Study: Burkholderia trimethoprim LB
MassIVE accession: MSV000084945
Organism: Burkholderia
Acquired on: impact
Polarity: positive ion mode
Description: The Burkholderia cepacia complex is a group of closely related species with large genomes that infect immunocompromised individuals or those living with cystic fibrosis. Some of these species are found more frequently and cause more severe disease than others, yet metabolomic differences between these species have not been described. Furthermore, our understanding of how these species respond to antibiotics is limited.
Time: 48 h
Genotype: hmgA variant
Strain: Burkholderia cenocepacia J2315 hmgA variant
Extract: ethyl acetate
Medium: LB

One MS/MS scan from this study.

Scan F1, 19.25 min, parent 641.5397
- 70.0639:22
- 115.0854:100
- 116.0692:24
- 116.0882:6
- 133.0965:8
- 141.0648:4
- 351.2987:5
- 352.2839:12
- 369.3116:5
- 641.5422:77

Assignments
F1 (641.5397): Composition C37H73N2O6+; not identified further. This ion alone may not settle the call.
Fragment ions: 641.5422 C37H73N2O6+ precursor; 352.2839 C21H38NO3+; 351.2987 C21H39N2O2+; 141.0648 C6H9N2O2+; 133.0965 C5H13N2O2+; 115.0854 C5H11N2O+
